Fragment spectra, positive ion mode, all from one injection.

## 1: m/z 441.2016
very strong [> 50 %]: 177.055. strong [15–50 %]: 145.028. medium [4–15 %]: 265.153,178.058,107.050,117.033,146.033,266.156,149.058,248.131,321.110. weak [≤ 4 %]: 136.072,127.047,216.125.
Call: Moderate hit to Diferuloyl putrescine, COc1cc(C=CC(=O)NCCCCNC(=O)C=Cc2ccc(O)c(OC)c2)ccc1O; C24H28N2O6 as [M+H]+. The formula is firmer than the structure. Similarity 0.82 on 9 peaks. tR 4.6 min.
Peak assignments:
- 177.055: C10H9O3+
- 145.028: C9H5O2+
- 117.033: C8H5O+

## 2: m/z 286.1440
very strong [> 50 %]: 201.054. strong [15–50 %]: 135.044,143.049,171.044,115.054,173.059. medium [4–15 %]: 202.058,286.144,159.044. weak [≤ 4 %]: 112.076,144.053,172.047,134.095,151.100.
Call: Neutral formula C17H19NO3 ([M+H]+); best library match Piperine, SMILES O=C(C=CC=Cc1ccc2c(c1)OCO2)N1CCCCC1. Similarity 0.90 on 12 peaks. tR 6.1 min.
Peak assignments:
- 286.144: C17H20NO3+ (precursor)
- 201.054: C12H9O3+ from *C(=O)C=CC=Cc1ccc2c(c1)OCO2
- 173.059: C11H9O2+ from *C=CC=Cc1ccc2c(c1)OCO2
- 171.044: C11H7O2+
- 159.044: C10H7O2+
- 143.049: C10H7O+
- 135.044: C8H7O2+
- 115.054: C9H7+
- 112.076: C6H10NO+ from *C(=O)N1CCCCC1

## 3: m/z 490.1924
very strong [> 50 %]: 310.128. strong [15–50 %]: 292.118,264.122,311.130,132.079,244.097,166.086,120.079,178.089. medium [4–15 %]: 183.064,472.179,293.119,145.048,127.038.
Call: C21H32NO12+; most likely C21H31NO12 as [M+H]+. No structure assigned. tR 0.7 min.
Possible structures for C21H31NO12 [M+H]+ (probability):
- O=C(O)C(Cc1ccccc1)NCC1(O)OCC(O)C(OC2OC(CO)C(O)C(O)C2O)C1O (24%)
- O=C(O)C(Cc1ccccc1)NCC1(O)OC(CO)C(OC2OC(CO)C(O)C(O)C2O)C1O (in silico) (6%)
- something else (70%)
Peak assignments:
- 310.128: C15H20NO6+
- 292.118: C15H18NO5+
- 264.122: C14H18NO4+
- 244.097: C14H14NO3+
- 183.064: C9H11O4+
- 166.086: C9H12NO2+

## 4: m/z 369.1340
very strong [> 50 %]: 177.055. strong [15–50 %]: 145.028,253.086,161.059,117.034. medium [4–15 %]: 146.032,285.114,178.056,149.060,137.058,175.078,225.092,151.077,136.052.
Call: curcumin, C21H20O6, [M+H]+, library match (level 2). SMILES COc1cc(C=CC(=O)CC(=O)C=Cc2ccc(O)c(OC)c2)ccc1O Alternative with the same formula: COc1cc(C=CC(=O)C=C(O)C=Cc2ccc(O)c(OC)c2)ccc1O. tR 6.2 min.
Peak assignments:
- 253.086: C16H13O3+
- 225.092: C15H13O2+
- 177.055: C10H9O3+
- 161.059: C10H9O2+
- 149.060: C9H9O2+
- 145.028: C9H5O2+
- 117.034: C8H5O+

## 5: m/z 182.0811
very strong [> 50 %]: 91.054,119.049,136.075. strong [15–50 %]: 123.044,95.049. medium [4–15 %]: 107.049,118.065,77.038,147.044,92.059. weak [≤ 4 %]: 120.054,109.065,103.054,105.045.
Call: Level 2: Tyrosine | C9H11NO3 | [M+H]+ | c1cc(O)ccc1CC(N)C(=O)O. tR 0.4 min.
Peak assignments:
- 147.044: C9H7O2+ loss of H2O + NH3
- 136.075: C8H10NO+ tyrosine immonium
- 123.044: C7H7O2+ loss of C2H5NO
- 119.049: C8H7O+ loss of CH5NO2
- 118.065: C8H8N+ loss of CH2O2 + H2O
- 109.065: C7H9O+ from *Cc1ccc(O)cc1
- 107.049: C7H7O+ hydroxybenzyl
- 103.054: C8H7+ loss of CH5NO3
- 95.049: C6H7O+ from *c1ccc(O)cc1
- 91.054: C7H7+ benzyl/tropylium
- 77.038: C6H5+ phenyl

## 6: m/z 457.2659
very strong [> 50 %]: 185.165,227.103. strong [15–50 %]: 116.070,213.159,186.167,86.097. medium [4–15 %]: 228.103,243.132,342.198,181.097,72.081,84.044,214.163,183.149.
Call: C21H37N4O7+; most likely C21H36N4O7 as [M+H]+. No structure assigned. tR 3.2 min.
Possible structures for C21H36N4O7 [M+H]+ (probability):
- CC(C)CC(NC(=O)C(N)C(C)C)C(=O)NC(CCC(=O)O)C(=O)N1CCCC1C(=O)O (in silico) (8%)
- CCC(C)C(NC(=O)C(N)C(C)C)C(=O)NC(CCC(=O)O)C(=O)N1CCCC1C(=O)O (in silico) (5%)
- something else (87%)
Peak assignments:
- 227.103: C10H15N2O4+
- 185.165: C10H21N2O+
- 183.149: C10H19N2O+
- 181.097: C9H13N2O2+
- 116.070: C5H10NO2+
- 86.097: C5H12N+
- 84.044: C4H6NO+
- 72.081: C4H10N+

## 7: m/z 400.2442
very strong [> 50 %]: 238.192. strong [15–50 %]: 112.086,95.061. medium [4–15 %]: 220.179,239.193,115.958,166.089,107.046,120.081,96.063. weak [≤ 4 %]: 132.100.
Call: C19H34N3O6+; most likely C19H33N3O6 as [M+H]+. No structure assigned. tR 4.1 min.
Possible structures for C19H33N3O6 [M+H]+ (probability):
- CCCCCCCC(=O)NCCc1cncn1C1OC(CO)C(O)C(O)C1O (in silico) (18%)
- something else (82%)
Peak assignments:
- 238.192: C13H24N3O+
- 120.081: C8H10N+
- 112.086: C5H10N3+
- 107.046: C2H7N2O3+
- 95.061: C5H7N2+

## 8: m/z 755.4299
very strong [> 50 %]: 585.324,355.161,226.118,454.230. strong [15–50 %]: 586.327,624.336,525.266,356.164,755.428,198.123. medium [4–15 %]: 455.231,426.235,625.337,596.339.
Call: C34H59N8O11+; most likely C34H58N8O11 as [M+H]+. No structure assigned. tR 4.1 min.
Peak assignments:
- 755.428: C34H59N8O11+ (precursor)
- 596.339: C27H46N7O8+
- 585.324: C26H45N6O9+
- 525.266: C23H37N6O8+
- 454.230: C20H32N5O7+
- 426.235: C19H32N5O6+
- 226.118: C10H16N3O3+
- 198.123: C9H16N3O2+

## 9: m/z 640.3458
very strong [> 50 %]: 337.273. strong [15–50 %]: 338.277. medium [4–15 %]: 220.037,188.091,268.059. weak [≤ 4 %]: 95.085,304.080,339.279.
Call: The ion is C29H55NO12P+. tR 6.6 min.
Peak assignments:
- 337.273: C21H37O3+
- 268.059: C8H15NO7P+
- 220.037: C7H11NO5P+
- 188.091: C8H14NO4+

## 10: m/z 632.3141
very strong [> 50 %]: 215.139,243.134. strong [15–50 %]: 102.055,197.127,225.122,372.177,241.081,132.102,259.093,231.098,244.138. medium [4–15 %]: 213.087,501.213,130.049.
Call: C27H46N5O12+; most likely C27H45N5O12 as [M+H]+. No structure assigned. tR 3.7 min.
Peak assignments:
- 259.093: C10H15N2O6+
- 243.134: C11H19N2O4+
- 241.081: C10H13N2O5+
- 225.122: C9H15N5O2+•
- 215.139: C10H19N2O3+
- 213.087: C9H13N2O4+
- 197.127: C10H17N2O2+
- 132.102: C6H14NO2+
- 102.055: C4H8NO2+

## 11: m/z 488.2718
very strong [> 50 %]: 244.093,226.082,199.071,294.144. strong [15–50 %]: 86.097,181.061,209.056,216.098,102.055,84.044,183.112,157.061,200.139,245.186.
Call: C21H38N5O8+; most likely C21H37N5O8 as [M+H]+. No structure assigned. Likely class: Polypeptides. tR 3.8 min.
Possible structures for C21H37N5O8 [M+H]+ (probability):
- CC(C)CC(NC(=O)C(CC(C)C)NC(=O)C(CC(N)=O)NC(=O)C(N)CCC(=O)O)C(=O)O (in silico) (6%)
- CCC(C)C(NC(=O)C(CC(N)=O)NC(=O)C(N)CCC(=O)O)C(=O)NC(CC(C)C)C(=O)O (in silico) (5%)
- CCC(C)C(NC(=O)C(CC(C)C)NC(=O)C(CC(N)=O)NC(=O)C(N)CCC(=O)O)C(=O)O (in silico) (3%)
- something else (86%)
Peak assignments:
- 294.144: C14H20N3O4+
- 245.186: C12H25N2O3+
- 244.093: C9H14N3O5+
- 226.082: C9H12N3O4+
- 216.098: C8H14N3O4+
- 209.056: C9H9N2O4+
- 200.139: C9H18N3O2+
- 199.071: C8H11N2O4+
- 183.112: C9H15N2O2+
- 181.061: C8H9N2O3+
- 157.061: C6H9N2O3+
- 102.055: C4H8NO2+
- 86.097: C5H12N+
- 84.044: C4H6NO+

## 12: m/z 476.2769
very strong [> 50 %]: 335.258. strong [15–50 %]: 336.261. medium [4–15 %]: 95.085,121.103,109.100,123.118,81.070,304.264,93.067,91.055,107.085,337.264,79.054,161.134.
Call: Fragments are those of a lysophosphatidylethanolamine. Mass fits LPE 18:3, C23H42NO7P, as [M+H]+. tR 6.4 min.
Peak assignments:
- 335.258: C21H35O3+
- 304.264: C20H34NO+
- 109.100: C8H13+
- 107.085: C8H11+
- 95.085: C7H11+
- 91.055: C7H7+
- 81.070: C6H9+
- 79.054: C6H7+

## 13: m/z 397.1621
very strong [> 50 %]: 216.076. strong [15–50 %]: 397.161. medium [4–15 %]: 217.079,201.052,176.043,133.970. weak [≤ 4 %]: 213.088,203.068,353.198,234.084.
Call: C21H26O6, seen as [M+Na]+. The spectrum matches 4-[2-(2,6-dimethoxy-4-prop-2-enylphenoxy)-1-hydroxypropyl]-2-methoxyphenol, C=CCc1cc(OC)c(OC(C)C(O)c2ccc(O)c(OC)c2)c(OC)c1 (MSI level 2). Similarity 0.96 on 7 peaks. tR 6.3 min.
Peak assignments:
- 397.161: C21H26NaO6+ (precursor)
- 216.076: C11H13NaO3+•
- 213.088: C12H14NaO2+
- 203.068: C10H12NaO3+
- 201.052: C10H10NaO3+

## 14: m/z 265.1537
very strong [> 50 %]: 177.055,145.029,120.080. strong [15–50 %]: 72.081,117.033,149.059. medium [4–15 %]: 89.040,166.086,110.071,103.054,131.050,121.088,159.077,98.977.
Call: Tentative: Feruloylputrescine (C14H20N2O3, [M+H]+), COc1cc(C=CC(=O)NCCCCN)ccc1O, or a close isomer. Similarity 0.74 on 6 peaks. tR 2.9 min.
Peak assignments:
- 177.055: C10H9O3+ loss of C4H12N2
- 149.059: C9H9O2+
- 145.029: C9H5O2+
- 117.033: C8H5O+
- 103.054: C8H7+
- 72.081: C4H10N+

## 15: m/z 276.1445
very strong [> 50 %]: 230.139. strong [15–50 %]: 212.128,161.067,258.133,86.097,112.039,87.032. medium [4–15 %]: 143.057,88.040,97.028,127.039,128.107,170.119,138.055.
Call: The ion is C12H22NO6+. tR 0.4 min.
Peak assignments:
- 258.133: C12H20NO5+ loss of H2O
- 230.139: C11H20NO4+ loss of CH2O2
- 212.128: C11H18NO3+ loss of CH2O2 + H2O
- 138.055: C7H8NO2+
- 128.107: C7H14NO+
- 127.039: C6H7O3+
- 112.039: C5H6NO2+
- 97.028: C5H5O2+
- 88.040: C3H6NO2+
- 86.097: C5H12N+

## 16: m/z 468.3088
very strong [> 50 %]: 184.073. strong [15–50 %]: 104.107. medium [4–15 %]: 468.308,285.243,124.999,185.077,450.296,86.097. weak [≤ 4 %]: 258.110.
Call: LPC 14:0, C22H46NO7P, [M+H]+; lysophosphatidylcholine by its class-specific fragments. The spectrum gives chain length, not branching or attachment site. tR 6.4 min.
Peak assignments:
- 468.308: C22H47NO7P+ (precursor)
- 285.243: C17H33O3+
- 184.073: C5H15NO4P+
- 124.999: C2H6O4P+
- 104.107: C5H14NO+
- 86.097: C5H12N+

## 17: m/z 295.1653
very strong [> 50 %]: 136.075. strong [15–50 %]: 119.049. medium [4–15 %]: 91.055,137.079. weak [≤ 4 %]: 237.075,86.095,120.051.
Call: [M+H]+ of C15H22N2O4: H-Tyr-Leu-OH, CC(C)CC(NC(=O)C(N)Cc1ccc(O)cc1)C(=O)O, or an isomer much like it. Likely class: Carboxylic acids and derivatives. tR 2.9 min.
Possible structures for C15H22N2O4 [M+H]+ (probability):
- H-Tyr-Leu-OH, CC(C)CC(NC(=O)C(N)Cc1ccc(O)cc1)C(=O)O (31%)
- H-Tyr-Ile-OH, CCC(C)C(NC(=O)C(N)Cc1ccc(O)cc1)C(=O)O (9%)
- something else (60%)
Peak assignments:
- 136.075: C8H10NO+
- 119.049: C8H7O+
- 91.055: C7H7+

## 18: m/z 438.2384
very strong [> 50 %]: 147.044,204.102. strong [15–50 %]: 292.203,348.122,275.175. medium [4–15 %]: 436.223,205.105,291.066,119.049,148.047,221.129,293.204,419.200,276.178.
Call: C25H31N3O4, [M+H]+: Dicoumaroyl Spermidine or an isomer (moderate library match). N(CCCCNC(=O)C=Cc1ccc(O)cc1)CCCNC(=O)C=Cc1ccc(O)cc1. tR 3.8 min.
Peak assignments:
- 292.203: C18H28O3+•
- 275.175: C16H23N2O2+
- 221.129: C12H17N2O2+
- 204.102: C12H14NO2+
- 147.044: C9H7O2+
- 119.049: C8H7O+

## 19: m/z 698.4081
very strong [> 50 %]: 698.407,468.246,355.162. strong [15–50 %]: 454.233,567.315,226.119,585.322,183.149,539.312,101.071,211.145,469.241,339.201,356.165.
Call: C32H56N7O10+; most likely C32H55N7O10 as [M+H]+. No structure assigned. Likely class: Carboxylic acids and derivatives. tR 4.0 min.
Peak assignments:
- 698.407: C32H56N7O10+ (precursor)
- 585.322: C26H45N6O9+
- 355.162: C15H23N4O6+
- 339.201: C15H31O8+
- 226.119: C10H16N3O3+
- 183.149: C10H19N2O+
- 101.071: C4H9N2O+

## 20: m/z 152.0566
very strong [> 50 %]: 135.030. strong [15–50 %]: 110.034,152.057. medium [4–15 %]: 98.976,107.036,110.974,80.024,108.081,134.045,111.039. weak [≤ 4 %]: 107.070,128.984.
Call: The ion is C5H6N5O+. tR 0.4 min.
Peak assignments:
- 152.057: C5H6N5O+ (precursor)
- 135.030: C5H3N4O+ loss of NH3
- 134.045: C5H4N5+ loss of H2O
- 110.034: C4H4N3O+ loss of CH2N2
- 107.036: C4H3N4+ loss of CH3NO
- 80.024: C3H2N3+ loss of C2H4N2O

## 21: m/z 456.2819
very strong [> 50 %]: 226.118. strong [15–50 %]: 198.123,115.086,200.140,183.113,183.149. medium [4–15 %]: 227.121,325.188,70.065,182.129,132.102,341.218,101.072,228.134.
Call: C21H38N5O6+; most likely C21H37N5O6 as [M+H]+. No structure assigned. tR 3.4 min.
Possible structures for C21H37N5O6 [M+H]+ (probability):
- CC(C)CC(NC(=O)C(NC(=O)C(CCC(N)=O)NC(=O)C1CCCN1)C(C)C)C(=O)O (in silico) (8%)
- CCC(C)C(NC(=O)C(NC(=O)C(CCC(N)=O)NC(=O)C1CCCN1)C(C)C)C(=O)O (in silico) (7%)
- something else (85%)
Peak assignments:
- 341.218: C16H29N4O4+
- 228.134: C10H18N3O3+
- 226.118: C10H16N3O3+
- 200.140: C9H18N3O2+
- 198.123: C9H16N3O2+
- 183.149: C10H19N2O+
- 183.113: C9H15N2O2+
- 182.129: C9H16N3O+
- 132.102: C6H14NO2+
- 115.086: C5H11N2O+
- 101.072: C4H9N2O+
- 70.065: C4H8N+

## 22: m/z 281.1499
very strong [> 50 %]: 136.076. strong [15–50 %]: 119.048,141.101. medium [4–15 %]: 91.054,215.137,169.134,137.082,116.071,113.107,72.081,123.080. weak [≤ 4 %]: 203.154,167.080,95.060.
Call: [M+H]+ of C14H20N2O4: Tyrosyl-Valine, CC(C)C(NC(=O)C(N)Cc1ccc(O)cc1)C(=O)O, or an isomer much like it. tR 0.9 min.
Possible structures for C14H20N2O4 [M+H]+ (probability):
- Tyrosyl-Valine, CC(C)C(NC(=O)C(N)Cc1ccc(O)cc1)C(=O)O (94%)
- something else (6%)
Peak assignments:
- 169.134: C9H17N2O+
- 136.076: C8H10NO+
- 123.080: C8H11O+
- 116.071: C5H10NO2+
- 113.107: C6H13N2+
- 91.054: C7H7+
- 72.081: C4H10N+

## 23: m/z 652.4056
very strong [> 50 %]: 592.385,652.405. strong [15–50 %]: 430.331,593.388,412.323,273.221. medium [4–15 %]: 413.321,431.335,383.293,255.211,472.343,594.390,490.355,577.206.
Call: C35H58NO10+; most likely C35H57NO10 as [M+H]+. No structure assigned. tR 4.1 min.
Possible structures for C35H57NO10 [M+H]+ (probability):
- CC(=O)OC1CC(CO)CNC12OC1CC3C4CCC5CC(OC6OC(CO)C(O)C(O)C6O)CCC5(C)C4CCC3(C)C1C2C (in silico) (15%)
- something else (85%)
Peak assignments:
- 652.405: C35H58NO10+ (precursor)
- 592.385: C33H54NO8+ loss of C2H4O2
- 472.343: C29H46NO4+
- 430.331: C27H44NO3+
- 383.293: C26H39O2+
- 273.221: C19H29O+
- 255.211: C19H27+

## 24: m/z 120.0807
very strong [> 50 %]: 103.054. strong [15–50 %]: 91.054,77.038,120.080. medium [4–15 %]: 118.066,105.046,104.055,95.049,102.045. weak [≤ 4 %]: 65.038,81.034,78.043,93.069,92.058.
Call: The ion is C8H10N+. tR 0.6 min.
Peak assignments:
- 120.080: C8H10N+ (precursor)
- 103.054: C8H7+ loss of NH3
- 91.054: C7H7+ loss of CH3N
- 77.038: C6H5+ loss of C2H5N

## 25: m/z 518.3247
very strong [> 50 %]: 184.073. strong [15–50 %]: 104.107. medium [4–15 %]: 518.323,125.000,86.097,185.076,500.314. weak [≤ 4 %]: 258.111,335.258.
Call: lysophosphatidylcholine; LPC 18:3; C26H48NO7P; [M+H]+. tR 6.6 min.
Peak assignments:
- 518.323: C26H49NO7P+ (precursor)
- 500.314: C26H47NO6P+ loss of H2O
- 184.073: C5H15NO4P+
- 125.000: C2H6O4P+
- 104.107: C5H14NO+
- 86.097: C5H12N+

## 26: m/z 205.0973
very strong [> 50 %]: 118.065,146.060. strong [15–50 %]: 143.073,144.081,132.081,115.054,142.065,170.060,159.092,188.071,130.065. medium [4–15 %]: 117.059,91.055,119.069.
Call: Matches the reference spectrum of Tryptophan. Formula C11H12N2O2, ion [M+H]+, structure NC(Cc1c[nH]c2ccccc12)C(=O)O. Stereochemistry is not determined. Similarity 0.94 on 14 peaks. tR 1.2 min.
Peak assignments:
- 188.071: C11H10NO2+ loss of NH3
- 170.060: C11H8NO+ loss of H2O + NH3
- 159.092: C10H11N2+ tryptophan immonium
- 146.060: C9H8NO+ loss of C2H5NO
- 144.081: C10H10N+ loss of CH3NO2
- 143.073: C10H9N+•
- 142.065: C10H8N+ loss of CH5NO2
- 132.081: C9H10N+ from *Cc1c[nH]c2ccccc12
- 130.065: C9H8N+ indolylmethyl (quinolinium)
- 118.065: C8H8N+ from *c1c[nH]c2ccccc12
- 115.054: C9H7+ loss of C2H6N2O2
- 91.055: C7H7+

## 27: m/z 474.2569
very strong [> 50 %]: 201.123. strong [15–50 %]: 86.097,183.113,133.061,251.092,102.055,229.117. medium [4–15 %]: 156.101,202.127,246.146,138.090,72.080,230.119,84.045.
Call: The ion is C20H36N5O8+. tR 1.4 min.
Peak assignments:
- 229.117: C8H15N5O3+•
- 201.123: C9H17N2O3+
- 183.113: C9H15N2O2+
- 133.061: C4H9N2O3+
- 102.055: C4H8NO2+
- 86.097: C5H12N+
- 84.045: C4H6NO+
- 72.080: C4H10N+

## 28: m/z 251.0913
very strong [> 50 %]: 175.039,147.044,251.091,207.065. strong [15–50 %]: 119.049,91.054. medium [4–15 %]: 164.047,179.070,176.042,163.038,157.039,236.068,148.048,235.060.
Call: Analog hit: Sinapic acid | COc1cc(C=CC(=O)O)cc(OC)c1O | [M+H]+ | delta +26.0157 | +C2H2. 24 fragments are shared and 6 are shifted. Ion C13H15O5+, neutral C13H14O5. Suggests C2H2 more (two carbons and a double bond). The link is tentative. tR 3.3 min.
Peak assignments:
- 251.091: C13H15O5+ (precursor)
- 207.065: C11H11O4+ loss of C2H4O
- 179.070: C10H11O3+ loss of C3H4O2
- 175.039: C10H7O3+ loss of C3H8O2
- 164.047: C9H8O3+•
- 147.044: C9H7O2+
- 119.049: C8H7O+

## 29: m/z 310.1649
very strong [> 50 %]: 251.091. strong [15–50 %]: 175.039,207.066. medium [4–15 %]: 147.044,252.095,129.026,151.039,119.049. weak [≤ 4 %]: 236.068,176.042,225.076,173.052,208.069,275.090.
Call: C16H24NO5, seen as [M]+. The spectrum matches Sinapine, [N+](C)(C)(C)CCOC(=O)C=Cc1cc(OC)c(O)c(OC)c1 (MSI level 2). No standard was run, so an isomer is possible. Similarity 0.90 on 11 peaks. tR 3.6 min.
Peak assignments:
- 251.091: C13H15O5+ from *CCOC(=O)C=Cc1cc(OC)c(O)c(OC)c1
- 207.066: C11H11O4+ from *C(=O)C=Cc1cc(OC)c(O)c(OC)c1
- 151.039: C8H7O3+
- 147.044: C9H7O2+ coumaroyl acylium
- 119.049: C8H7O+

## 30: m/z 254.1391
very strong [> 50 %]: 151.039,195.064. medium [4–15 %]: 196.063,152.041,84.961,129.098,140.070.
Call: C13H20NO4+; most likely C13H20NO4 as [M]+. No structure assigned. Likely class: Benzene and substituted derivatives. tR 1.4 min.
Possible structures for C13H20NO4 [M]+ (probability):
- 2-(4-hydroxy-3-methoxybenzoyl)oxyethyl-trimethylazanium, COc1cc(C(=O)OCC[N+](C)(C)C)ccc1O (in silico) (19%)
- something else (81%)
Peak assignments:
- 195.064: C10H11O4+ loss of C3H9N
- 151.039: C8H7O3+
- 140.070: C7H10NO2+

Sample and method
Source given for the study: food metagenome
Mass spectrometer: maXis
Method: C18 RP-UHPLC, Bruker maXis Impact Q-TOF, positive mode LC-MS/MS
Extract: ethanol
Material: food and beverage
Title: Global Foodomics dataset 3500
